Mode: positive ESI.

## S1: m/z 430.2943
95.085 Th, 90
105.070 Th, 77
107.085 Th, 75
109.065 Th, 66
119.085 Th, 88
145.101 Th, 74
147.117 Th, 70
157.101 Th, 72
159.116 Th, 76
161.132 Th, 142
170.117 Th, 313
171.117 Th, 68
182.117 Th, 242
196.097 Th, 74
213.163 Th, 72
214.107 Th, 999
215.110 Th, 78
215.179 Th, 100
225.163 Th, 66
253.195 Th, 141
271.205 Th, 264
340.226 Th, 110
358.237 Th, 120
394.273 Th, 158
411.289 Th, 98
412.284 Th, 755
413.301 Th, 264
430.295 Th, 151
[M+H]+ of C26H39NO4; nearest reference CCC(C)c1c(O)c(C(=O)C2C3C(C)CC(C)CC3C=CC2C2(C)OC2C)c(O)n1C, or a close isomer. Observed at 5.2 min.
Annotated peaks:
430.295: precursor
412.284: C26H38NO3+ (H2O lost)
394.273: C26H36NO2+ (2 H2O lost)
358.237: C22H32NO3+ (C4H8O lost)
340.226: C22H30NO2+ (C4H10O2 lost)
225.163: C17H21+
215.179: C16H23+
214.107: C10H16NO4+
213.163: C16H21+
196.097: C10H14NO3+
182.117: C10H16NO2+
171.117: C13H15+
170.117: C9H16NO2+
161.132: C12H17+
159.116: C12H15+
147.117: C11H15+
145.101: C11H13+
119.085: C9H11+
107.085: C8H11+
105.070: C8H9+
95.085: C7H11+

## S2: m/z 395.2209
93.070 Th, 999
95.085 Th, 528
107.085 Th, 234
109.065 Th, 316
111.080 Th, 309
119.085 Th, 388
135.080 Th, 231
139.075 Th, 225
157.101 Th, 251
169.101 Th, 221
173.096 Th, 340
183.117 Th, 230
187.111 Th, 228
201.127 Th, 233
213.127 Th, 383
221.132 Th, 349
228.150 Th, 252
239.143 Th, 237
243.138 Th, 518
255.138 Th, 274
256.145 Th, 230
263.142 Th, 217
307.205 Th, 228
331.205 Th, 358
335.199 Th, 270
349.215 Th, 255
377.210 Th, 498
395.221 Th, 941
Composition C25H31O4+; not identified further. (p = 1.00). Observed at 5.1 min.
Annotated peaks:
395.221: precursor
377.210: C25H29O3+ (H2O lost)
349.215: C24H29O2+ (CH2O2 lost)
335.199: C23H27O2+ (C2H4O2 lost)
331.205: C24H27O+ (CH2O2 + H2O lost)
307.205: C22H27O+ (C3H4O3 lost)
263.142: C19H19O+
256.145: C17H20O2+•
255.138: C17H19O2+
243.138: C16H19O2+
239.143: C17H19O+
228.150: C16H20O+•
221.132: C17H17+
213.127: C15H17O+
201.127: C14H17O+
187.111: C13H15O+
183.117: C14H15+
173.096: C12H13O+
169.101: C13H13+
157.101: C12H13+
139.075: C8H11O2+
135.080: C9H11O+
119.085: C9H11+
111.080: C7H11O+
109.065: C7H9O+
107.085: C8H11+
95.085: C7H11+
93.070: C7H9+

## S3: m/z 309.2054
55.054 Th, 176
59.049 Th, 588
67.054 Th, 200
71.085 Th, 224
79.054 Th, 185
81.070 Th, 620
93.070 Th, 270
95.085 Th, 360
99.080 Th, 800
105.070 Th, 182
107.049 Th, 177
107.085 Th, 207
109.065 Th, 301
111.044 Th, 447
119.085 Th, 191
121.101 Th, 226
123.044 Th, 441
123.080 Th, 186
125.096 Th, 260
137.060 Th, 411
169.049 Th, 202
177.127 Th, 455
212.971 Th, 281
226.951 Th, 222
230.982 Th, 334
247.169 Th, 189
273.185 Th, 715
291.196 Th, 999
Composition C18H29O4+; not identified further. (p = 0.98). Observed at 5.3 min.
Annotated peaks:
291.196: C18H27O3+ (H2O lost)
273.185: C18H25O2+ (2 H2O lost)
247.169: C16H23O2+ (C2H6O2 lost)
177.127: C12H17O+
169.049: C8H9O4+
137.060: C8H9O2+
125.096: C8H13O+
123.080: C8H11O+
123.044: C7H7O2+
121.101: C9H13+
119.085: C9H11+
111.044: C6H7O2+
109.065: C7H9O+
107.085: C8H11+
107.049: C7H7O+
105.070: C8H9+
99.080: C6H11O+
95.085: C7H11+
93.070: C7H9+
81.070: C6H9+
79.054: C6H7+
71.085: C5H11+
67.054: C5H7+
59.049: C3H7O+
55.054: C4H7+

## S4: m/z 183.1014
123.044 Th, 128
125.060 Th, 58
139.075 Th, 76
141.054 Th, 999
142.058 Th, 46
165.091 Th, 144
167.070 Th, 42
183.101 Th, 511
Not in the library, but it fragments like 2-Methyl-5-(prop-1-en-2-yl)cyclohex-3-enone (C=C(C)C1C=CC(C)C(=O)C1) offset by +31.9898 = +O2. Ion C10H15O3+, neutral C10H14O3. Probably two more oxygens; the site is not known. Treat the relationship as a lead only. Observed at 5.0 min.
Annotated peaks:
183.101: precursor
165.091: C10H13O2+ (H2O lost)
141.054: C7H9O3+ (C3H6 lost)
139.075: C8H11O2+ (C2H4O lost)
125.060: C7H9O2+ (C3H6O lost)
123.044: C7H7O2+ (C3H8O lost)

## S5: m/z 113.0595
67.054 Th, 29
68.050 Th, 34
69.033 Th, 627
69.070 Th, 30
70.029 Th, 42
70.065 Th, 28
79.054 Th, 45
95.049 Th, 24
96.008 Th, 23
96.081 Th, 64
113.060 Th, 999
Composition C6H9O2+; not identified further. (p = 1.00). Observed at 5.5 min.
Annotated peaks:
113.060: precursor
69.070: C5H9+ (CO2 lost)
69.033: C4H5O+ (C2H4O lost)
67.054: C5H7+ (CH2O2 lost)
Structure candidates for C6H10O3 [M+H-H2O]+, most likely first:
0.39 (Hydroxyethyl)methacrylate, C=C(C)C(=O)OCCO
0.61 something else

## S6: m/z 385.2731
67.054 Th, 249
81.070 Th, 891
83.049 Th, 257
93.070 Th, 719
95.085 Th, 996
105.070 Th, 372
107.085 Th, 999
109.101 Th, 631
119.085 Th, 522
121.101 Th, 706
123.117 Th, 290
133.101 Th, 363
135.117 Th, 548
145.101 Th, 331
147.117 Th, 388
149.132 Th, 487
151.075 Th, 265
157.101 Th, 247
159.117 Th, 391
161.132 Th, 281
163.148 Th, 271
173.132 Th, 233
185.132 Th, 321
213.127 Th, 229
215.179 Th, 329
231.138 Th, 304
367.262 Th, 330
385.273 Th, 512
Composition C25H37O3+; not identified further. (p = 1.00). Observed at 5.5 min.
Annotated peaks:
385.273: precursor
367.262: C25H35O2+ (H2O lost)
231.138: C15H19O2+
215.179: C16H23+
213.127: C15H17O+
185.132: C14H17+
173.132: C13H17+
163.148: C12H19+
161.132: C12H17+
159.117: C12H15+
157.101: C12H13+
151.075: C9H11O2+
149.132: C11H17+
147.117: C11H15+
145.101: C11H13+
135.117: C10H15+
133.101: C10H13+
123.117: C9H15+
121.101: C9H13+
119.085: C9H11+
109.101: C8H13+
107.085: C8H11+
105.070: C8H9+
95.085: C7H11+
93.070: C7H9+
83.049: C5H7O+
81.070: C6H9+
67.054: C5H7+

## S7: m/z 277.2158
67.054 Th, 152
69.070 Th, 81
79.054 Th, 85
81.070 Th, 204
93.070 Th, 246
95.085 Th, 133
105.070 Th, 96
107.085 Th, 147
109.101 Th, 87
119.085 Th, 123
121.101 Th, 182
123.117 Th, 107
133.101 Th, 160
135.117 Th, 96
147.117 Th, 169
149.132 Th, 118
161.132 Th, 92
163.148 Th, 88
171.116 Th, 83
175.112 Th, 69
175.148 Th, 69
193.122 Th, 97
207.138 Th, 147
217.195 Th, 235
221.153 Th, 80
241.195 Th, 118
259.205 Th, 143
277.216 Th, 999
Composition C18H29O2+; not identified further. Class: Fatty Acyls. (p = 1.00). Observed at 5.4 min.
Annotated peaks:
277.216: precursor
259.205: C18H27O+ (H2O lost)
241.195: C18H25+ (2 H2O lost)
221.153: C14H21O2+ (C4H8 lost)
217.195: C16H25+ (C2H4O2 lost)
207.138: C13H19O2+ (C5H10 lost)
193.122: C12H17O2+ (C6H12 lost)
175.148: C13H19+
175.112: C12H15O+
163.148: C12H19+
161.132: C12H17+
149.132: C11H17+
147.117: C11H15+
135.117: C10H15+
133.101: C10H13+
123.117: C9H15+
121.101: C9H13+
119.085: C9H11+
109.101: C8H13+
107.085: C8H11+
105.070: C8H9+
95.085: C7H11+
93.070: C7H9+
81.070: C6H9+
79.054: C6H7+
69.070: C5H9+
67.054: C5H7+

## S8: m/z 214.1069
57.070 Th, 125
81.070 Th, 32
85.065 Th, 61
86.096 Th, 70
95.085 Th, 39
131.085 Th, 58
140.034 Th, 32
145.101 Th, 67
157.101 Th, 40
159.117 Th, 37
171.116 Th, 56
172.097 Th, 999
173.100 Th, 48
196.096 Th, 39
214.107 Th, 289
Composition C10H16NO4+; not identified further. (p = 1.00). Observed at 5.4 min.
Annotated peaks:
214.107: precursor
172.097: C8H14NO3+ (C2H2O lost)
86.096: C5H12N+
85.065: C5H9O+
57.070: C4H9+

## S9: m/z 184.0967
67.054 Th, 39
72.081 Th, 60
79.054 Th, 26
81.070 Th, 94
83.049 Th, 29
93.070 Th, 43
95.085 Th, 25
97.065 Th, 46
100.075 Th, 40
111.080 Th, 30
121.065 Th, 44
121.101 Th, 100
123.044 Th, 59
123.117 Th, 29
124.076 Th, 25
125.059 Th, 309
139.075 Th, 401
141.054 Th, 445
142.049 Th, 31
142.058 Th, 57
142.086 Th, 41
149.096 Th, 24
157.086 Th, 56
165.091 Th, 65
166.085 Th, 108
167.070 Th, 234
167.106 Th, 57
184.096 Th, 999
C9H14NO3+; most likely C9H13NO3 as [M+H]+. No structure assigned. (p = 0.92). Observed at 5.3 min.
Annotated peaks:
184.096: precursor
167.070: C9H11O3+ (NH3 lost)
166.085: C9H12NO2+ (H2O lost)
157.086: C8H13O3+ (HCN lost)
142.086: C7H12NO2+ (C2H2O lost)
142.049: C6H8NO3+ (C3H6 lost)
141.054: C7H9O3+ (C2H5N lost)
139.075: C8H11O2+ (CH3NO lost)
125.059: C7H9O2+ (C2H5NO lost)
124.076: C7H10NO+ (C2H4O2 lost)
123.044: C7H7O2+ (C2H7NO lost)
121.065: C8H9O+ (CH5NO2 lost)
111.080: C7H11O+ (C2H3NO2 lost)
100.075: C5H10NO+ (C4H4O2 lost)
97.065: C6H9O+ (C3H5NO2 lost)
95.085: C7H11+ (C2H3NO3 lost)
93.070: C7H9+ (C2H5NO3 lost)
83.049: C5H7O+
81.070: C6H9+
79.054: C6H7+
72.081: C4H10N+
67.054: C5H7+
Structure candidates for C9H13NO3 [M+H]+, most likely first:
0.20 3-Aipta, CC(=O)C1=C(O)C(C(C)C)NC1=O
0.80 something else

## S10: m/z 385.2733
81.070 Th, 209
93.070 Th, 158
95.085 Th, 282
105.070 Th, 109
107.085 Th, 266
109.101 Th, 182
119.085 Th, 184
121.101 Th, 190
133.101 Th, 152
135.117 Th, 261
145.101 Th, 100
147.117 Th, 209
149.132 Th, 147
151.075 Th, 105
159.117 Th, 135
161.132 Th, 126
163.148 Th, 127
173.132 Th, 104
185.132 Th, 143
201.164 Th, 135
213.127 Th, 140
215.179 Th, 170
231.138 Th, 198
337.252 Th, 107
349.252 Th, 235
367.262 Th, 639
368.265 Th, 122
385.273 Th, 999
Composition C25H37O3+; not identified further. (p = 1.00). Observed at 5.1 min.
Annotated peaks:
385.273: precursor
367.262: C25H35O2+ (H2O lost)
349.252: C25H33O+ (2 H2O lost)
337.252: C24H33O+ (CH4O2 lost)
231.138: C15H19O2+
215.179: C16H23+
213.127: C15H17O+
201.164: C15H21+
185.132: C14H17+
173.132: C13H17+
163.148: C12H19+
161.132: C12H17+
159.117: C12H15+
151.075: C9H11O2+
149.132: C11H17+
147.117: C11H15+
145.101: C11H13+
135.117: C10H15+
133.101: C10H13+
121.101: C9H13+
119.085: C9H11+
109.101: C8H13+
107.085: C8H11+
105.070: C8H9+
95.085: C7H11+
93.070: C7H9+
81.070: C6H9+

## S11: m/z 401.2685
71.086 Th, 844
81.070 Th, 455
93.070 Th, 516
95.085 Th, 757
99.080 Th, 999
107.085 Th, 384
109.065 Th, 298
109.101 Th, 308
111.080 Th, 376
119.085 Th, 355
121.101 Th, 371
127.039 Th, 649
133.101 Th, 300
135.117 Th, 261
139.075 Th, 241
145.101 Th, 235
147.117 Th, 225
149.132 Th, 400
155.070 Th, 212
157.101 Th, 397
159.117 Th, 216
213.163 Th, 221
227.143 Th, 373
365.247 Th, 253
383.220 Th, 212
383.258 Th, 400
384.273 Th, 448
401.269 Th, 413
Composition C25H37O4+; not identified further. (p = 0.96). Observed at 5.1 min.
Annotated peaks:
401.269: precursor
383.258: C25H35O3+ (H2O lost)
365.247: C25H33O2+ (2 H2O lost)
227.143: C16H19O+
213.163: C16H21+
159.117: C12H15+
157.101: C12H13+
155.070: C8H11O3+
149.132: C11H17+
147.117: C11H15+
145.101: C11H13+
139.075: C8H11O2+
135.117: C10H15+
133.101: C10H13+
127.039: C6H7O3+
121.101: C9H13+
119.085: C9H11+
111.080: C7H11O+
109.101: C8H13+
109.065: C7H9O+
107.085: C8H11+
99.080: C6H11O+
95.085: C7H11+
93.070: C7H9+
81.070: C6H9+
71.086: C5H11+

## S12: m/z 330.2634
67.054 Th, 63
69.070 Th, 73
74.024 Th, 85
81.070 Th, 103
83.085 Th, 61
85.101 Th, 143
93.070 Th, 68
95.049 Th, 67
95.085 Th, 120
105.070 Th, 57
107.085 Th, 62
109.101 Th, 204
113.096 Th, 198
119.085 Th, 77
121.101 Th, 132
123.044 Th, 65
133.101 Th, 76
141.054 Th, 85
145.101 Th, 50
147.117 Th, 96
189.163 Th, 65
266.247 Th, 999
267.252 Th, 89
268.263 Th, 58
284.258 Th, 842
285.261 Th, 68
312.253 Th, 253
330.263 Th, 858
C18H36NO4+; most likely C18H35NO4 as [M+H]+. No structure assigned. (p = 0.98). Observed at 5.1 min.
Annotated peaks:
330.263: precursor
312.253: C18H34NO3+ (H2O lost)
284.258: C17H34NO2+ (CH2O2 lost)
268.263: C17H34NO+ (CH2O3 lost)
266.247: C17H32NO+ (CH2O2 + H2O lost)
147.117: C11H15+
145.101: C11H13+
141.054: C7H9O3+
133.101: C10H13+
123.044: C7H7O2+
121.101: C9H13+
119.085: C9H11+
113.096: C7H13O+
109.101: C8H13+
107.085: C8H11+
105.070: C8H9+
95.085: C7H11+
95.049: C6H7O+
93.070: C7H9+
85.101: C6H13+
83.085: C6H11+
81.070: C6H9+
74.024: C2H4NO2+
69.070: C5H9+
67.054: C5H7+
Structure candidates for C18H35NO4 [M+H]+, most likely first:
0.19 2-aminooctadecanedioic acid, NC(CCCCCCCCCCCCCCCC(=O)O)C(=O)O
0.81 something else

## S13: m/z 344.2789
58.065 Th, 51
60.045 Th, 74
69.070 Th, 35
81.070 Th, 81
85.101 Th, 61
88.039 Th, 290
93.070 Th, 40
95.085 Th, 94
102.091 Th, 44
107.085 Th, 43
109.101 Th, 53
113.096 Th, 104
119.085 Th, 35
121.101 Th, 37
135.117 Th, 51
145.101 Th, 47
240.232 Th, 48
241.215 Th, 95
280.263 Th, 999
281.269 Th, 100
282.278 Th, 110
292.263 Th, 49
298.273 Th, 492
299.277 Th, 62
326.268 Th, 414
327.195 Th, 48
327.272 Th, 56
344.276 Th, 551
Composition C19H38NO4+; not identified further. (p = 1.00). Observed at 5.2 min.
Annotated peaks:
344.276: precursor
326.268: C19H36NO3+ (H2O lost)
298.273: C18H36NO2+ (CH2O2 lost)
282.278: C18H36NO+ (CH2O3 lost)
280.263: C18H34NO+ (CH2O2 + H2O lost)
241.215: C15H29O2+
240.232: C15H30NO+
145.101: C11H13+
135.117: C10H15+
113.096: C7H13O+
109.101: C8H13+
107.085: C8H11+
102.091: C5H12NO+
95.085: C7H11+
88.039: C3H6NO2+
85.101: C6H13+
81.070: C6H9+
60.045: C2H6NO+
58.065: C3H8N+

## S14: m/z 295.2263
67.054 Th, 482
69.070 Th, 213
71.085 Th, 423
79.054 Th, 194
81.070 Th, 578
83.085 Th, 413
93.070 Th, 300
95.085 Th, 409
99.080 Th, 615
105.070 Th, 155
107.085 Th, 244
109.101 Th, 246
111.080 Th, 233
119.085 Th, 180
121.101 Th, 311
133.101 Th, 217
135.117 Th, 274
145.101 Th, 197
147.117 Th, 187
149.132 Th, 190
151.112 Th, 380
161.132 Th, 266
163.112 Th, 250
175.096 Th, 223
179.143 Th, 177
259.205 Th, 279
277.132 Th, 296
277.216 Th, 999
C18H31O3+; most likely C18H30O3 as [M+H]+. No structure assigned. (p = 0.98). Observed at 5.3 min.
Annotated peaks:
277.216: C18H29O2+ (H2O lost)
259.205: C18H27O+ (2 H2O lost)
179.143: C12H19O+
163.112: C11H15O+
161.132: C12H17+
151.112: C10H15O+
149.132: C11H17+
147.117: C11H15+
145.101: C11H13+
135.117: C10H15+
133.101: C10H13+
121.101: C9H13+
119.085: C9H11+
111.080: C7H11O+
109.101: C8H13+
107.085: C8H11+
105.070: C8H9+
99.080: C6H11O+
95.085: C7H11+
93.070: C7H9+
83.085: C6H11+
81.070: C6H9+
79.054: C6H7+
71.085: C5H11+
69.070: C5H9+
67.054: C5H7+

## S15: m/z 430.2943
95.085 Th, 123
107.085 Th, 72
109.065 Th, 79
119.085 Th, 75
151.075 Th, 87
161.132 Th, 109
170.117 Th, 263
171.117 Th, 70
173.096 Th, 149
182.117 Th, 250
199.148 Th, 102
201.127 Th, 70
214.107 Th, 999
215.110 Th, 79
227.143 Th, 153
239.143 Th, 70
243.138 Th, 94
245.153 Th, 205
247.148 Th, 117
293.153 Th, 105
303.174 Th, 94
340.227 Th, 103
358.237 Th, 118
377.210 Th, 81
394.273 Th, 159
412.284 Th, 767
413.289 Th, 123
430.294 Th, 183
Composition C26H40NO4+; not identified further. (p = 1.00). Observed at 5.4 min.
Annotated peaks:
430.294: precursor
412.284: C26H38NO3+ (H2O lost)
394.273: C26H36NO2+ (2 H2O lost)
358.237: C22H32NO3+ (C4H8O lost)
340.227: C22H30NO2+ (C4H10O2 lost)
245.153: C16H21O2+
243.138: C16H19O2+
239.143: C17H19O+
227.143: C16H19O+
214.107: C10H16NO4+
201.127: C14H17O+
199.148: C15H19+
182.117: C10H16NO2+
173.096: C12H13O+
171.117: C13H15+
170.117: C9H16NO2+
161.132: C12H17+
151.075: C9H11O2+
119.085: C9H11+
109.065: C7H9O+
107.085: C8H11+
95.085: C7H11+

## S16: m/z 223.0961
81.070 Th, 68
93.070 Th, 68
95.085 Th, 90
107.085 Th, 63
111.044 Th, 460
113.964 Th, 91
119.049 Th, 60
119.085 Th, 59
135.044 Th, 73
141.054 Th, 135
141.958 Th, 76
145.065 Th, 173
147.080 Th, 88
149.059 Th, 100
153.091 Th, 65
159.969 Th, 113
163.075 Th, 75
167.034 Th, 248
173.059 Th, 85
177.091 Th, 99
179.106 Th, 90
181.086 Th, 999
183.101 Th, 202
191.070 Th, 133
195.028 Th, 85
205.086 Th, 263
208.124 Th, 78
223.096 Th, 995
C12H15O4+; most likely C12H14O4 as [M+H]+. No structure assigned. (p = 0.87). Observed at 5.0 min.
Annotated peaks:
223.096: precursor
205.086: C12H13O3+ (H2O lost)
191.070: C11H11O3+ (CH4O lost)
181.086: C10H13O3+ (C2H2O lost)
179.106: C11H15O2+ (CO2 lost)
177.091: C11H13O2+ (CH2O2 lost)
173.059: C11H9O2+ (CH6O2 lost)
167.034: C8H7O4+ (C4H8 lost)
163.075: C10H11O2+ (C2H4O2 lost)
153.091: C9H13O2+ (C3H2O2 lost)
149.059: C9H9O2+ (C3H6O2 lost)
147.080: C10H11O+ (C2H4O3 lost)
145.065: C10H9O+ (C2H6O3 lost)
141.054: C7H9O3+ (C5H6O lost)
135.044: C8H7O2+ (C4H8O2 lost)
119.085: C9H11+
119.049: C8H7O+
111.044: C6H7O2+
107.085: C8H11+
95.085: C7H11+
93.070: C7H9+
81.070: C6H9+

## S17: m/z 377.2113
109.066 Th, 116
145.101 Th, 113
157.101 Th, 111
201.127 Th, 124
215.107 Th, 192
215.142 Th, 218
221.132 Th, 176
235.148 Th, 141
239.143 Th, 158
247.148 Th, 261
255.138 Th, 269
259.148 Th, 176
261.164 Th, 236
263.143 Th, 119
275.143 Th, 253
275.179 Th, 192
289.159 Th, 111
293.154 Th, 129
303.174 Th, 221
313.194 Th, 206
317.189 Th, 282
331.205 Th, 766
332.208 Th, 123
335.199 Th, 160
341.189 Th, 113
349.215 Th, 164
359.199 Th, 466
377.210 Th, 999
Composition C25H29O3+; not identified further. (p = 0.99). Observed at 5.5 min.
Annotated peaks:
377.210: precursor
359.199: C25H27O2+ (H2O lost)
349.215: C24H29O2+ (CO lost)
341.189: C25H25O+ (2 H2O lost)
335.199: C23H27O2+ (C2H2O lost)
331.205: C24H27O+ (CH2O2 lost)
317.189: C23H25O+ (C2H4O2 lost)
313.194: C24H25+ (CH2O2 + H2O lost)
303.174: C22H23O+ (C3H6O2 lost)
293.154: C20H21O2+ (C5H8O lost)
289.159: C21H21O+ (C4H8O2 lost)
275.179: C21H23+
275.143: C20H19O+
263.143: C19H19O+
261.164: C20H21+
259.148: C20H19+
255.138: C17H19O2+
247.148: C19H19+
239.143: C17H19O+
235.148: C18H19+
221.132: C17H17+
215.142: C15H19O+
215.107: C14H15O2+
201.127: C14H17O+
157.101: C12H13+
145.101: C11H13+

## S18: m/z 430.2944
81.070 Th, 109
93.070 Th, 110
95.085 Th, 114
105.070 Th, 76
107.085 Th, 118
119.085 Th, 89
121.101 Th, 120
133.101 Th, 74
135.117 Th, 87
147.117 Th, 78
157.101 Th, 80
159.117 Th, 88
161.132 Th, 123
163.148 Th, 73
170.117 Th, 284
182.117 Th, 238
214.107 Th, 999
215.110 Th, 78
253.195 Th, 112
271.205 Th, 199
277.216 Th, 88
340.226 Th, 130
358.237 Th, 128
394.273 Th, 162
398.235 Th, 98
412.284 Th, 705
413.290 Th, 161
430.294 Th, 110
[M+H]+ of C26H39NO4; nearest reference CCC(C)c1c(O)c(C(=O)C2C3C(C)CC(C)CC3C=CC2C2(C)OC2C)c(O)n1C, or a close isomer. Observed at 5.0 min.
Annotated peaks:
430.294: precursor
412.284: C26H38NO3+ (H2O lost)
394.273: C26H36NO2+ (2 H2O lost)
358.237: C22H32NO3+ (C4H8O lost)
340.226: C22H30NO2+ (C4H10O2 lost)
214.107: C10H16NO4+
182.117: C10H16NO2+
170.117: C9H16NO2+
163.148: C12H19+
161.132: C12H17+
159.117: C12H15+
147.117: C11H15+
121.101: C9H13+
119.085: C9H11+
107.085: C8H11+
105.070: C8H9+
95.085: C7H11+
81.070: C6H9+

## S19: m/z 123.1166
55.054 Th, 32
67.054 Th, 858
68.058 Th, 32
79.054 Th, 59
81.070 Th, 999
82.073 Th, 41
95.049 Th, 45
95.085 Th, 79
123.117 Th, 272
Composition C9H15+; not identified further. (p = 1.00). Observed at 5.4 min.
Annotated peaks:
123.117: precursor
95.085: C7H11+ (C2H4 lost)
81.070: C6H9+ (C3H6 lost)
79.054: C6H7+ (C3H8 lost)
67.054: C5H7+ (C4H8 lost)

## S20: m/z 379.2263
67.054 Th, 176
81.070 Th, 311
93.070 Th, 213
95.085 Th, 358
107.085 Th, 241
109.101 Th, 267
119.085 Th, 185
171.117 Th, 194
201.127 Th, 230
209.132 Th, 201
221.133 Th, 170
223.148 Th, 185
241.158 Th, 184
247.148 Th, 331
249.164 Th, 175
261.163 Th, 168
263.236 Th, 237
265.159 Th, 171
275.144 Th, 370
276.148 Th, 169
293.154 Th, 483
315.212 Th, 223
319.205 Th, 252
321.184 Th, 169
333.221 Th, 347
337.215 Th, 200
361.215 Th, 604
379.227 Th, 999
Composition C25H31O3+; not identified further. (p = 1.00). Observed at 5.4 min.
Annotated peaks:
379.227: precursor
361.215: C25H29O2+ (H2O lost)
337.215: C23H29O2+ (C2H2O lost)
333.221: C24H29O+ (CH2O2 lost)
321.184: C22H25O2+ (C3H6O lost)
319.205: C23H27O+ (C2H4O2 lost)
293.154: C20H21O2+ (C5H10O lost)
275.144: C20H19O+
265.159: C19H21O+
261.163: C20H21+
249.164: C19H21+
247.148: C19H19+
241.158: C17H21O+
223.148: C17H19+
221.133: C17H17+
209.132: C16H17+
201.127: C14H17O+
171.117: C13H15+
119.085: C9H11+
109.101: C8H13+
107.085: C8H11+
95.085: C7H11+
93.070: C7H9+
81.070: C6H9+
67.054: C5H7+

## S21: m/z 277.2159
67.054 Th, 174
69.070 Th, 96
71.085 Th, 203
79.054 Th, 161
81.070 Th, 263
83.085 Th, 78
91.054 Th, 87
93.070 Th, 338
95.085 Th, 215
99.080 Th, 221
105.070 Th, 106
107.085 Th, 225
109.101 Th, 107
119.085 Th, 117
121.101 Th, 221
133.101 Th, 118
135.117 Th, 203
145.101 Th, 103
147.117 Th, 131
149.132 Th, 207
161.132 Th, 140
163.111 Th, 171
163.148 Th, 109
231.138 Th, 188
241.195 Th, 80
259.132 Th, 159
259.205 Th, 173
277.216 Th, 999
Composition C18H29O2+; not identified further. (p = 1.00). Observed at 5.2 min.
Annotated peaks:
277.216: precursor
259.205: C18H27O+ (H2O lost)
241.195: C18H25+ (2 H2O lost)
163.148: C12H19+
163.111: C11H15O+
161.132: C12H17+
149.132: C11H17+
147.117: C11H15+
145.101: C11H13+
135.117: C10H15+
133.101: C10H13+
121.101: C9H13+
119.085: C9H11+
109.101: C8H13+
107.085: C8H11+
105.070: C8H9+
99.080: C6H11O+
95.085: C7H11+
93.070: C7H9+
91.054: C7H7+
83.085: C6H11+
81.070: C6H9+
79.054: C6H7+
71.085: C5H11+
69.070: C5H9+
67.054: C5H7+

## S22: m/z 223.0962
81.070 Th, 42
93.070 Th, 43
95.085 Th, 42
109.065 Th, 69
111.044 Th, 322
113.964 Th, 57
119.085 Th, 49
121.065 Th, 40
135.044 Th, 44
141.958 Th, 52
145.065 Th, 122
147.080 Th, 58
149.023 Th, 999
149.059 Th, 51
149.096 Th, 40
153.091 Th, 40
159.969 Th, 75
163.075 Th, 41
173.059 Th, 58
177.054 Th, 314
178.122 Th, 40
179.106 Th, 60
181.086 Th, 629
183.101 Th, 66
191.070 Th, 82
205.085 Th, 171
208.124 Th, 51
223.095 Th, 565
Composition C12H15O4+; not identified further. (p = 1.00). Observed at 5.2 min.
Annotated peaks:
223.095: precursor
205.085: C12H13O3+ (H2O lost)
191.070: C11H11O3+ (CH4O lost)
181.086: C10H13O3+ (C2H2O lost)
179.106: C11H15O2+ (CO2 lost)
177.054: C10H9O3+ (C2H6O lost)
173.059: C11H9O2+ (CH6O2 lost)
163.075: C10H11O2+ (C2H4O2 lost)
149.096: C10H13O+ (C2H2O3 lost)
149.059: C9H9O2+ (C3H6O2 lost)
149.023: C8H5O3+ (C4H10O lost)
147.080: C10H11O+ (C2H4O3 lost)
145.065: C10H9O+ (C2H6O3 lost)
135.044: C8H7O2+ (C4H8O2 lost)
119.085: C9H11+
111.044: C6H7O2+
109.065: C7H9O+
95.085: C7H11+
93.070: C7H9+
81.070: C6H9+

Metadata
Species: Alternaria
Mass spectrometer: Q Exactive
Time: 3 weeks
Extract: ethyl acetate
Material: fungal culture extract
Method: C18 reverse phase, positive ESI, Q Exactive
Dataset: Chemical and Genetic Fungal Diversity
